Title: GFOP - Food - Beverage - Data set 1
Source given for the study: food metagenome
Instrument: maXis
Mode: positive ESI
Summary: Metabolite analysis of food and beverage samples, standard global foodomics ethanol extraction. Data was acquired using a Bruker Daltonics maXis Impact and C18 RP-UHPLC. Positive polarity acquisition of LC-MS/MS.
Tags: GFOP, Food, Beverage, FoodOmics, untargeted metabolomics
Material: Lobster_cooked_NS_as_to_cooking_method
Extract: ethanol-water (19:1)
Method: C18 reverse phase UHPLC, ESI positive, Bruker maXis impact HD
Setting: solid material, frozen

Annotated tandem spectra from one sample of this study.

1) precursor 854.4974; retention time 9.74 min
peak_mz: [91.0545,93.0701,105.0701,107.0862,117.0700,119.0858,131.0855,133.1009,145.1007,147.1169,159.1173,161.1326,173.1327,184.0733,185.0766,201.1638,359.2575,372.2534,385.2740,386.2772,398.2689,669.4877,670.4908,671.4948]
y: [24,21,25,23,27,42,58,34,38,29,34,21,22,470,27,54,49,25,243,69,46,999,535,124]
PS 42:11, C48H72NO10P, [M+H]+; phosphatidylserine by its class-specific fragments. Only the total of carbons and double bonds is known.
Fragment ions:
- m/z 398.2689 C25H36NO3+
- m/z 385.2740 C25H37O3+
- m/z 359.2575 C23H35O3+
- m/z 201.1638 C15H21+
- m/z 131.0855 C10H11+
- m/z 119.0858 C9H11+

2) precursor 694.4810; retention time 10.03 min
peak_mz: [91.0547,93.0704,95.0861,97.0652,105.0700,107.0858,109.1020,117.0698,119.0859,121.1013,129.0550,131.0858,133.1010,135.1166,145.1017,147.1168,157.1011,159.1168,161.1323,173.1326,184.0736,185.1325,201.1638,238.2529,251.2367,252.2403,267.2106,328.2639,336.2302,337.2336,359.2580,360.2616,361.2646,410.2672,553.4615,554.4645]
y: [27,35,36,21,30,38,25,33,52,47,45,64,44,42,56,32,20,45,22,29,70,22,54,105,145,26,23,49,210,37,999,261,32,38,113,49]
Composition C39H69NO7P+; not identified further. Class: Glycerophospholipids.
Fragment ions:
- m/z 553.4615 C37H61O3+
- m/z 359.2580 C23H35O3+
- m/z 336.2302 C16H35NO4P+
- m/z 328.2639 C22H34NO+
- m/z 251.2367 C17H31O+
- m/z 238.2529 C16H32N+
- m/z 201.1638 C15H21+
- m/z 159.1168 C12H15+
- m/z 145.1017 C11H13+
- m/z 135.1166 C10H15+
- m/z 133.1010 C10H13+
- m/z 131.0858 C10H11+
- m/z 129.0550 C6H9O3+
- m/z 121.1013 C9H13+
- m/z 119.0859 C9H11+

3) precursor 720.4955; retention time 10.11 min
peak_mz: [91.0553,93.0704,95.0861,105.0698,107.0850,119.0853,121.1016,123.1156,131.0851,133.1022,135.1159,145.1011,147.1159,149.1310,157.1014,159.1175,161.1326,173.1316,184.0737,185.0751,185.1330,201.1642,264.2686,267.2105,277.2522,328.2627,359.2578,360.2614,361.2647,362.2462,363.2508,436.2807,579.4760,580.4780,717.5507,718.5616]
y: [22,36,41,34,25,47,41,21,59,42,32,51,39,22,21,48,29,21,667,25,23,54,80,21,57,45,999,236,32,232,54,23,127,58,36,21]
Composition C41H71NO7P+; not identified further. Class: Glycerophospholipids.
Fragment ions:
- m/z 362.2462 C18H37NO4P+
- m/z 359.2578 C23H35O3+
- m/z 277.2522 C19H33O+
- m/z 264.2686 C18H34N+
- m/z 201.1642 C15H21+
- m/z 159.1175 C12H15+
- m/z 145.1011 C11H13+
- m/z 133.1022 C10H13+
- m/z 131.0851 C10H11+
- m/z 121.1016 C9H13+
- m/z 119.0853 C9H11+
- m/z 95.0861 C7H11+

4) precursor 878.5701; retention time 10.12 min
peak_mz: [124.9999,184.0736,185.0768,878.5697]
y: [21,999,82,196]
PC 44:12, C52H80NO8P, [M+H]+; phosphatidylcholine by its class-specific fragments.

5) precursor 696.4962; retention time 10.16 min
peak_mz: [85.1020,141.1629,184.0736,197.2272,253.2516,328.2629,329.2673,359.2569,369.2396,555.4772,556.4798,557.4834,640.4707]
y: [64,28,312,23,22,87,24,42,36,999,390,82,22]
Composition C39H71NO7P+; not identified further. Class: Glycerophospholipids.
Fragment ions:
- m/z 555.4772 C37H63O3+
- m/z 328.2629 C22H34NO+
- m/z 85.1020 C6H13+

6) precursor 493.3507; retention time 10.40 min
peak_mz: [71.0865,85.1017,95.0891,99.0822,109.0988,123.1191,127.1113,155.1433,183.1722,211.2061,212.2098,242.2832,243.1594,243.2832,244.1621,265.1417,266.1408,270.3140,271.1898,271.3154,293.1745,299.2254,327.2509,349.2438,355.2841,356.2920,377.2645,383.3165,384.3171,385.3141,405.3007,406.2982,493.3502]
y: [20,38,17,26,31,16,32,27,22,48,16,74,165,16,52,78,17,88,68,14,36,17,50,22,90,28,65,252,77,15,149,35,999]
Tentative composition C27H50NaO6+.
Fragment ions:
- m/z 493.3502 C27H50NaO6+ precursor
- m/z 405.3007 C25H41O4+
- m/z 383.3165 C23H43O4+
- m/z 355.2841 C21H39O4+
- m/z 327.2509 C17H36NaO4+
- m/z 265.1417 C13H22NaO4+
- m/z 243.1594 C13H23O4+
- m/z 211.2061 C14H27O+
- m/z 155.1433 C10H19O+
- m/z 127.1113 C8H15O+
- m/z 85.1017 C6H13+
- m/z 71.0865 C5H11+

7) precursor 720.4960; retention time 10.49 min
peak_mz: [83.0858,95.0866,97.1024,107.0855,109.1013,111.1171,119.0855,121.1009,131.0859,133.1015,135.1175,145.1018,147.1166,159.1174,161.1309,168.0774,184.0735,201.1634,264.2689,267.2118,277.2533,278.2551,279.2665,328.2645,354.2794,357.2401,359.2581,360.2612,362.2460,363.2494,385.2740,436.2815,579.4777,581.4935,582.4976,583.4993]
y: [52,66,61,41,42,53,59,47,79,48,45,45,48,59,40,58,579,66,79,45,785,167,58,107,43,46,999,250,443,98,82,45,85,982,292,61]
Composition C41H71NO7P+; not identified further. Class: Glycerophospholipids.
Fragment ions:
- m/z 581.4935 C39H65O3+
- m/z 579.4777 C39H63O3+
- m/z 436.2815 C21H43NO6P+
- m/z 385.2740 C25H37O3+
- m/z 362.2460 C18H37NO4P+
- m/z 359.2581 C23H35O3+
- m/z 357.2401 C16H38O6P+
- m/z 354.2794 C24H36NO+
- m/z 328.2645 C22H34NO+
- m/z 277.2533 C19H33O+
- m/z 267.2118 C20H27+
- m/z 264.2689 C18H34N+
- m/z 201.1634 C15H21+
- m/z 159.1174 C12H15+
- m/z 147.1166 C11H15+
- m/z 145.1018 C11H13+
- m/z 135.1175 C10H15+
- m/z 133.1015 C10H13+
- m/z 131.0859 C10H11+
- m/z 121.1009 C9H13+
- m/z 119.0855 C9H11+
- m/z 111.1171 C8H15+
- m/z 109.1013 C8H13+
- m/z 107.0855 C8H11+
- m/z 95.0866 C7H11+
- m/z 83.0858 C6H11+

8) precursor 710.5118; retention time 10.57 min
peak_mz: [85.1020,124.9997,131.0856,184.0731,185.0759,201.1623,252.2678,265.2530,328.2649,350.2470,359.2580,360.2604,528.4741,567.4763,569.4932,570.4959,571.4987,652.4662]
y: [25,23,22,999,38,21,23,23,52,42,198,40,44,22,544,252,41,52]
Composition C40H73NO7P+; not identified further. Class: Glycerophospholipids.
Fragment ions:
- m/z 569.4932 C38H65O3+
- m/z 359.2580 C23H35O3+
- m/z 350.2470 C17H37NO4P+
- m/z 328.2649 C22H34NO+

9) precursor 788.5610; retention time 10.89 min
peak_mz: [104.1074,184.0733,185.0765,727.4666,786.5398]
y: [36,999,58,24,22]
[M+H]+ of PC O-38:8, C46H78NO7P (rule-based lipid annotation). Sum composition; the individual chains are not resolved.

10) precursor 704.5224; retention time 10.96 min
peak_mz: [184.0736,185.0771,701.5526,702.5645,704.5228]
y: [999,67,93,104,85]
Level 3: PC 30:1 | C38H74NO8P | [M+H]+.

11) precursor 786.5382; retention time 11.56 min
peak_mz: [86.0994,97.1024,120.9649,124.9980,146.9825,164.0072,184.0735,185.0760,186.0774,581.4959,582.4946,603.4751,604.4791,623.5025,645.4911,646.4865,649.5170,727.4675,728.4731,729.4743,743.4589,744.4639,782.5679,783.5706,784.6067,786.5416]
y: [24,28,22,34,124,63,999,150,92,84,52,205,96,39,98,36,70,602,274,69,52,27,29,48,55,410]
No confident match or formula.

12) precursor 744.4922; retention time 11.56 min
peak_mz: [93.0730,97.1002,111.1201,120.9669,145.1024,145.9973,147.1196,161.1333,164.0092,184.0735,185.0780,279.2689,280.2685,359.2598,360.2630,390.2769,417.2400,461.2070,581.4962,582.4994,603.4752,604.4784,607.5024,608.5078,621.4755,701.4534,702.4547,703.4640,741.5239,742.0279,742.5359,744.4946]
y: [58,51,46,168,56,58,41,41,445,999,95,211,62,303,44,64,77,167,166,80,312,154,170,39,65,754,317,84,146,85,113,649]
Composition C41H72NNaO7P+; not identified further. Class: Glycerophospholipids.
Fragment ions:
- m/z 744.4946 C41H72NNaO7P+ precursor
- m/z 701.4534 C39H67NaO7P+
- m/z 603.4752 C39H64NaO3+
- m/z 461.2070 C23H35NaO6P+
- m/z 359.2598 C23H35O3+
- m/z 279.2689 C19H35O+
- m/z 164.0092 C2H8NNaO4P+
- m/z 161.1333 C12H17+
- m/z 145.9973 C2H6NNaO3P+
- m/z 145.1024 C11H13+
